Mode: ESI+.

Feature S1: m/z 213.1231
55.054 → 41 (C4H7+), 58.065 → 26 (C3H8N+), 68.049 → 100 (C4H6N+), 69.052 → 11, 72.081 → 58 (C4H10N+), 86.060 → 55 (C4H8NO+), 87.066 → 22, 96.044 → 11 (C5H6NO+), 98.049 → 16, 122.095 → 17 (C8H12N+ (C2H5NO3 lost))
-> Ion C10H17N2O3+, likely [M+H]+ of C10H16N2O3; structure open. Likely class: Carboxylic acids and derivatives. (p = 0.95). Retention 0.7 min.
Structure candidates for C10H16N2O3 [M+H]+, most likely first: CC(C)C1NC(=O)C2CC(O)CN2C1=O (49%); CC(C)C1NC(=O)C2C(O)CCN2C1=O (10%); other (41%)

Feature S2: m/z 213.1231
68.049 → 12 (C4H6N+), 72.079 → 35 (C4H10N+), 73.084 → 9, 86.060 → 100 (C4H8NO+), 100.077 → 10 (C5H10NO+), 122.095 → 59 (C8H12N+ (C2H5NO3 lost)), 139.124 → 21 (C8H15N2+ (C2H2O3 lost)), 143.080 → 17 (C6H11N2O2+ (C4H6O lost)), 185.128 → 22 (C9H17N2O2+ (CO lost)), 213.121 → 70 (C10H17N2O3+ (precursor))
-> Ion C10H17N2O3+, likely [M+H]+ of C10H16N2O3; structure open. Likely class: Carboxylic acids and derivatives. (p = 0.96). Retention 0.7 min.
Structure candidates for C10H16N2O3 [M+H]+, most likely first: CC(C)C1NC(=O)C2CC(O)CN2C1=O (48%); CC(C)C1NC(=O)C2C(O)CCN2C1=O (6%); other (46%)

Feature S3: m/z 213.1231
55.055 → 67 (C4H7+), 57.019 → 15, 58.066 → 20 (C3H8N+), 59.068 → 11, 68.049 → 100 (C4H6N+), 72.081 → 58 (C4H10N+), 80.048 → 21 (C5H6N+), 86.060 → 81 (C4H8NO+), 98.050 → 12, 114.055 → 9 (C5H8NO2+ (C5H9NO lost))
-> Ion C10H17N2O3+, likely [M+H]+ of C10H16N2O3; structure open. Likely class: Carboxylic acids and derivatives. (p = 0.96). Retention 0.7 min.
Structure candidates for C10H16N2O3 [M+H]+, most likely first: CC(C)C1NC(=O)C2CC(O)CN2C1=O (49%); CC(C)C1NC(=O)C2C(O)CCN2C1=O (10%); other (41%)

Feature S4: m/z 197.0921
56.052 → 5, 68.049 → 21 (C4H6N+), 71.060 → 5 (C3H7N2+), 84.045 → 10 (C4H6NO+), 86.059 → 29 (C4H8NO+), 114.053 → 9, 141.066 → 64 (C6H9N2O2+ (C3H4O lost)), 142.068 → 6, 169.094 → 5, 197.092 → 100 (C9H13N2O3+ (precursor))
-> The ion is C9H13N2O3+. (p = 0.99). Retention 0.8 min.
Structure candidates, most likely first: CC=C1NC(=O)C2CC(O)CN2C1=O as [M+H]+ (in silico) (11%); O=C1NC(CCO)C(=O)N2CC(O)CC12 as [M+H-H2O]+ (5%); other (84%)

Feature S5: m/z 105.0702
50.015 → 28, 51.022 → 100 (C4H3+ (C4H6 lost)), 52.027 → 11, 62.017 → 6, 77.037 → 31 (C6H5+ (C2H4 lost))
-> The ion is C8H9+. (p = 1.00). Retention 0.8 min.

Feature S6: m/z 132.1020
58.065 → 100 (C3H8N+ (C3H6O2 lost)), 59.073 → 50, 60.081 → 39 (C3H10N+ (C3H4O2 lost)), 73.027 → 36 (C3H5O2+ (C3H9N lost)), 77.039 → 10, 92.899 → 10, 104.045 → 6, 107.050 → 11, 115.051 → 7, 132.102 → 73 (C6H14NO2+ (precursor))
-> The ion is C6H14NO2+. Likely class: Organonitrogen compounds. (p = 1.00). Retention 0.8 min.
Structure candidates for C6H13NO2 [M+H]+, most likely first: Beta-alanine betaine, C[N+](C)(C)CCC(=O)[O-] (44%); other (56%)

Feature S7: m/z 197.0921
58.068 → 9, 68.047 → 18, 73.038 → 9 (C2H5N2O+), 84.045 → 20 (C4H6NO+), 86.060 → 22 (C4H8NO+), 101.072 → 9 (C4H9N2O+ (C5H4O2 lost)), 113.068 → 10, 141.065 → 63 (C6H9N2O2+ (C3H4O lost)), 169.095 → 11, 197.091 → 100 (C9H13N2O3+ (precursor))
-> The ion is C9H13N2O3+. (p = 0.99). Retention 0.8 min.
Structure candidates, most likely first: CC=C1NC(=O)C2CC(O)CN2C1=O as [M+H]+ (in silico) (11%); O=C1NC(CCO)C(=O)N2CC(O)CC12 as [M+H-H2O]+ (5%); other (84%)

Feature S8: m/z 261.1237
70.065 → 15 (C4H8N+), 71.071 → 2, 86.058 → 2, 120.081 → 2, 136.074 → 12 (C8H10NO+), 147.044 → 3 (C9H7O2+), 155.078 → 3, 215.119 → 2, 233.132 → 4, 261.124 → 100 (C14H17N2O3+ (precursor))
-> Level 3: C14H16N2O3 | [M+H]+ | cyclo(tyrosyl-prolyl) or isomer | O=C1C(Cc2ccc(O)cc2)N=C(O)C2CCCN12. Compound class: Organic acids and derivatives / Carboxylic acids and derivatives. Retention 0.9 min.

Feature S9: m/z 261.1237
70.064 → 27 (C4H8N+), 107.046 → 5 (C2H7N2O3+), 131.082 → 2, 136.075 → 23 (C8H10NO+), 147.043 → 2 (C9H7O2+), 155.080 → 5 (C7H11N2O2+), 233.126 → 5 (C13H17N2O2+ (CO lost)), 234.128 → 3, 243.106 → 2, 261.123 → 100 (C14H17N2O3+ (precursor))
-> Level 3: C14H16N2O3 | [M+H]+ | cyclo(tyrosyl-prolyl) or isomer | O=C1C(Cc2ccc(O)cc2)N=C(O)C2CCCN12. (Organic acids and derivatives > Carboxylic acids and derivatives). Retention 0.9 min.

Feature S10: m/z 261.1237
70.065 → 13 (C4H8N+), 86.059 → 17 (C4H8NO+), 107.045 → 7 (C2H7N2O3+), 120.079 → 22 (C8H10N+), 121.082 → 9, 136.073 → 11, 215.119 → 10 (C13H15N2O+ (CH2O2 lost)), 233.130 → 12 (C13H17N2O2+ (CO lost)), 236.143 → 7, 261.123 → 100 (C14H17N2O3+ (precursor))
-> Ion C14H17N2O3+, likely [M+H]+ of C14H16N2O3; structure open. Likely class: Carboxylic acids and derivatives. (p = 0.94). Retention 1.0 min.
Structure candidates for C14H16N2O3 [M+H]+, most likely first: cyclo(-L-Phe-D-6-Hyp), O=C1C(Cc2ccccc2)N=C(O)C2(O)CCCN12 (18%); cyclo(Phe-4-Hyp), O=C1C(Cc2ccccc2)N=C(O)C2CC(O)CN12 (13%); cyclo(tyrosyl-prolyl), O=C1NC(Cc2ccc(O)cc2)C(=O)N2CCCC12 (13%); O=C1NC(Cc2ccccc2)C(=O)N2CCC(O)C12 (5%); 3S-hydroxylcyclo(S-Pro-S-Phe), O=C1NC(Cc2ccccc2)C(=O)N2C(O)CCC12 (4%); other (47%)

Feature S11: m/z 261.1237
68.049 → 48 (C4H6N+), 70.064 → 100 (C4H8N+), 86.060 → 41 (C4H8NO+), 107.048 → 18 (C7H7O+), 120.080 → 83 (C8H10N+), 136.077 → 24 (C8H10NO+), 155.080 → 19 (C7H11N2O2+), 170.067 → 14, 187.120 → 16, 215.120 → 14
-> Ion C14H17N2O3+, likely [M+H]+ of C14H16N2O3; structure open. Likely class: Carboxylic acids and derivatives. (p = 0.95). Retention 1.0 min.
Structure candidates for C14H16N2O3 [M+H]+, most likely first: cyclo(-L-Phe-D-6-Hyp), O=C1C(Cc2ccccc2)N=C(O)C2(O)CCCN12 (18%); cyclo(Phe-4-Hyp), O=C1C(Cc2ccccc2)N=C(O)C2CC(O)CN12 (13%); cyclo(tyrosyl-prolyl), O=C1NC(Cc2ccc(O)cc2)C(=O)N2CCCC12 (13%); O=C1NC(Cc2ccccc2)C(=O)N2CCC(O)C12 (5%); 3S-hydroxylcyclo(S-Pro-S-Phe), O=C1NC(Cc2ccccc2)C(=O)N2C(O)CCC12 (4%); other (47%)

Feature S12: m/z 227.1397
58.065 → 32 (C3H8N+), 68.049 → 99 (C4H6N+), 69.051 → 6, 72.045 → 47 (C3H6NO+), 80.048 → 7 (C5H6N+), 86.061 → 100 (C4H8NO+), 98.044 → 5, 114.056 → 7 (C5H8NO2+), 169.059 → 6 (C7H9N2O3+ (C4H10 lost)), 170.067 → 7
-> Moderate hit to cyclo(L-Leu-L-4-Hyp), CC(C)CC1NC(=O)C2CC(O)CN2C1=O; C11H18N2O3 as [M+H]+. The formula is firmer than the structure. Compound class: Organic acids and derivatives > Carboxylic acids and derivatives. Retention 1.0 min.

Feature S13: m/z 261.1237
68.049 → 3 (C4H6N+), 70.065 → 5 (C4H8N+), 86.059 → 21 (C4H8NO+), 120.080 → 22 (C8H10N+), 121.081 → 4, 169.061 → 3 (C7H9N2O3+ (C7H8 lost)), 219.067 → 3, 233.127 → 9 (C13H17N2O2+ (CO lost)), 234.128 → 4, 261.122 → 100 (C14H17N2O3+ (precursor))
-> Ion C14H17N2O3+, likely [M+H]+ of C14H16N2O3; structure open. (p = 0.90). Retention 1.1 min.
Structure candidates for C14H16N2O3 [M+H]+, most likely first: cyclo(Phe-4-Hyp), O=C1C(Cc2ccccc2)N=C(O)C2CC(O)CN12 (25%); cyclo(-L-Phe-D-6-Hyp), O=C1C(Cc2ccccc2)N=C(O)C2(O)CCCN12 (24%); other (51%)

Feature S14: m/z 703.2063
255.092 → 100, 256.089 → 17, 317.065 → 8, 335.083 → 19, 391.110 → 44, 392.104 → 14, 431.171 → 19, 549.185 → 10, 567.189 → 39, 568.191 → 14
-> No annotation. Retention 1.2 min.

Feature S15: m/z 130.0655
51.023 → 61 (C4H3+ (C5H5N lost)), 56.966 → 6, 57.013 → 10, 58.065 → 65, 65.038 → 5 (C5H5+ (C4H3N lost)), 77.038 → 100 (C6H5+ (C3H3N lost)), 78.042 → 14, 102.046 → 4, 103.056 → 16, 115.054 → 12
-> The ion is C9H8N+. (p = 1.00). Retention 1.3 min.

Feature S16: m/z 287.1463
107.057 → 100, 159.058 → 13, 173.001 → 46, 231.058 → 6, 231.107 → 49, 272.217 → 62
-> No annotation. Retention 1.3 min.

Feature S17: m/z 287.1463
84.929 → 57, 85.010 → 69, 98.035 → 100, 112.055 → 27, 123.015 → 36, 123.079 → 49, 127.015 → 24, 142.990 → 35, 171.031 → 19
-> No confident match or formula. Retention 1.4 min.

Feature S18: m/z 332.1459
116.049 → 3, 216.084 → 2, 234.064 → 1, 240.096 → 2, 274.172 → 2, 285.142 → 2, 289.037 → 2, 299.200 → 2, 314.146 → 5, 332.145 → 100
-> Unassigned. Retention 1.4 min.

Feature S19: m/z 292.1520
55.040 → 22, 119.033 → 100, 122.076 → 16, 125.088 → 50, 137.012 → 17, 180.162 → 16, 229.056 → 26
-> Not annotated. Retention 1.5 min.

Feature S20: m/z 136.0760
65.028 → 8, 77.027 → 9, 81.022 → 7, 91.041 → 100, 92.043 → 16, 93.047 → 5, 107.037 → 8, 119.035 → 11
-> The ion is C8H10NO+. (p = 0.95). Retention 1.5 min.

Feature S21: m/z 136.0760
53.027 → 13, 63.012 → 7, 65.027 → 100, 77.027 → 41, 78.033 → 10, 79.027 → 9, 89.025 → 10, 91.042 → 24, 94.027 → 10 (C5H4NO+ (C3H6 lost)), 107.036 → 18
-> The ion is C8H10NO+. (p = 0.94). Retention 1.5 min.

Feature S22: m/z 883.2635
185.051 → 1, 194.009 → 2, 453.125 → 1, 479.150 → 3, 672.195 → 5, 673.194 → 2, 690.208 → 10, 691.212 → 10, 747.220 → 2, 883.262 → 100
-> No annotation. Retention 1.5 min.

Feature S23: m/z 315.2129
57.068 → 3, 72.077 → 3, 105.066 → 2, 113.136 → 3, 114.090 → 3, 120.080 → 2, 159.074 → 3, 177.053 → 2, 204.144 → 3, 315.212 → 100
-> No annotation. Retention 1.6 min.

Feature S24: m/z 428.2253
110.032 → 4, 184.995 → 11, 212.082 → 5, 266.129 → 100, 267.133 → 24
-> Not annotated. Retention 1.6 min.

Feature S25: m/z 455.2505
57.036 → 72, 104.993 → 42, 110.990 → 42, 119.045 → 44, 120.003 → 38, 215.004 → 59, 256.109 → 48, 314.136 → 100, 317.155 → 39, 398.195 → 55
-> No annotation. Retention 1.6 min.

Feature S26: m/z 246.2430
57.066 → 20, 70.064 → 48, 88.075 → 59, 106.086 → 36, 123.111 → 9, 149.059 → 13, 163.018 → 14, 167.084 → 9, 228.230 → 18 (C14H30NO+ (H2O lost)), 246.239 → 100 (C14H32NO2+ (precursor))
-> The ion is C14H32NO2+. (p = 1.00). Retention 1.7 min.

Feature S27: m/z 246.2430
57.070 → 100 (C4H9+), 68.046 → 15, 69.033 → 11 (C4H5O+), 69.068 → 21 (C5H9+), 70.065 → 50 (C4H8N+), 80.023 → 31
-> The ion is C14H32NO2+. Likely class: Fatty Acyls. (p = 0.98). Retention 1.7 min.
Structure candidates for C14H28O2 [M+NH4]+, most likely first: Ethyl dodecanoate, CCCCCCCCCCCC(=O)OCC (30%); Hexyl octanoate, CCCCCCCC(=O)OCCCCCC (8%); Heptyl heptanoate, CCCCCCCOC(=O)CCCCCC (3%); other (59%)

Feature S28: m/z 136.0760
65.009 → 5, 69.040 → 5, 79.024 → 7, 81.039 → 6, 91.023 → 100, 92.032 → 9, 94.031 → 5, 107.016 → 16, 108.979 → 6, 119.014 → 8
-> Not annotated. Retention 1.8 min.

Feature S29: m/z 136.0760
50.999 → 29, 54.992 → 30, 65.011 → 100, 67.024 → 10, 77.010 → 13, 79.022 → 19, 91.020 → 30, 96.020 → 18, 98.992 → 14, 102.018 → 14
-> Not annotated. Retention 1.8 min.

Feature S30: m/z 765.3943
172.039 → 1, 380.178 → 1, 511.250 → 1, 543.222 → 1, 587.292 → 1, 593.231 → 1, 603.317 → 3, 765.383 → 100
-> No confident match or formula. Retention 1.8 min.

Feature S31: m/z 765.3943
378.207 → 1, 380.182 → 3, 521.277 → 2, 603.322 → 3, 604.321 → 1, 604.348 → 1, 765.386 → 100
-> No annotation. Retention 1.8 min.

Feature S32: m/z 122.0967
53.037 → 14, 55.054 → 38 (C4H7+ (C4H5N lost)), 67.019 → 14, 77.038 → 21 (C6H5+ (C2H7N lost)), 79.054 → 15 (C6H7+ (C2H5N lost)), 81.069 → 9 (C6H9+ (C2H3N lost)), 84.048 → 11, 103.055 → 18, 104.058 → 10, 105.070 → 100 (C8H9+ (NH3 lost))
-> The ion is C8H12N+. (p = 0.99). Retention 1.9 min.

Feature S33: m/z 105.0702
50.013 → 7, 51.023 → 100 (C4H3+ (C4H6 lost)), 54.035 → 12, 77.037 → 48 (C6H5+ (C2H4 lost)), 102.965 → 24
-> The ion is C8H9+. (p = 1.00). Retention 1.9 min.

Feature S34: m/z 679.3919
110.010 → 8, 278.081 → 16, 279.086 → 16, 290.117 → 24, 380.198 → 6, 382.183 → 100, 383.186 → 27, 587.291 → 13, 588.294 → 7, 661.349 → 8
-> Not annotated. Retention 2.0 min.

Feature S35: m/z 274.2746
57.071 → 78 (C4H9+), 58.073 → 28, 60.042 → 30, 70.064 → 100 (C4H8N+), 71.084 → 48 (C5H11+), 88.075 → 71 (C4H10NO+), 119.086 → 19, 121.101 → 14 (C9H13+), 122.103 → 17, 167.080 → 11
-> The ion is C16H36NO2+. (p = 0.99). Retention 2.0 min.
Structure candidates, most likely first: Lauryldiethanolamine, CCCCCCCCCCCCN(CCO)CCO as [M+H]+ (32%); 2-[2-ethyldecyl(2-hydroxyethyl)amino]ethanol, CCCCCCCCC(CC)CN(CCO)CCO as [M+H]+ (5%); Palmitic acid, CCCCCCCCCCCCCCCC(=O)O as [M+NH4]+ (4%); other (59%)

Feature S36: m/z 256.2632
57.068 → 8 (C4H9+), 58.068 → 4, 69.071 → 7, 70.065 → 15 (C4H8N+), 71.069 → 4, 71.084 → 7 (C5H11+), 88.077 → 18 (C4H10NO+), 102.090 → 22 (C5H12NO+), 238.250 → 4 (C16H32N+ (H2O lost)), 256.263 → 100 (C16H34NO+ (precursor))
-> The ion is C16H34NO+. Likely class: Organonitrogen compounds. (p = 1.00). Retention 2.1 min.

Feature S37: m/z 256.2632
53.038 → 7 (C4H5+), 56.048 → 17 (C3H6N+), 57.072 → 43, 68.049 → 34 (C4H6N+), 70.064 → 100 (C4H8N+), 88.075 → 33 (C4H10NO+), 128.060 → 6, 144.960 → 8, 172.951 → 7, 188.078 → 6
-> The ion is C16H34NO+. (p = 1.00). Retention 2.1 min.
Structure candidates for C16H35NO2 [M+H-H2O]+, most likely first: Lauryldiethanolamine, CCCCCCCCCCCCN(CCO)CCO (30%); other (70%)

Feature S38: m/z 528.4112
71.082 → 2, 89.059 → 8 (C4H9O2+), 99.115 → 2 (C7H15+), 133.085 → 9 (C6H13O3+), 177.111 → 3 (C8H17O4+), 229.209 → 2, 511.385 → 21 (C26H55O9+ (NH3 lost)), 512.383 → 7, 513.383 → 2, 528.410 → 100 (C26H58NO9+ (precursor))
-> Ion C26H58NO9+, likely [M+NH4]+ of C26H54O9; structure open. Likely class: Organooxygen compounds. (p = 0.95). Retention 2.3 min.
Structure candidates for C26H54O9 [M+NH4]+, most likely first: CCCCCCCCCCOCCOCCOCCOCCOCCOCCOCCOCCO (48%); CC(C)CCCCCCCOCCOCCOCCOCCOCCOCCOCCOCCO (5%); CCCCCC(CCC)COCCOCCOCCOCCOCCOCCOCCOCCO (4%); other (43%)

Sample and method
Species: Antarctic bacteria
Mass spectrometer: Agilent QTOF
Medium: CGA
Treatment: untreated control
Data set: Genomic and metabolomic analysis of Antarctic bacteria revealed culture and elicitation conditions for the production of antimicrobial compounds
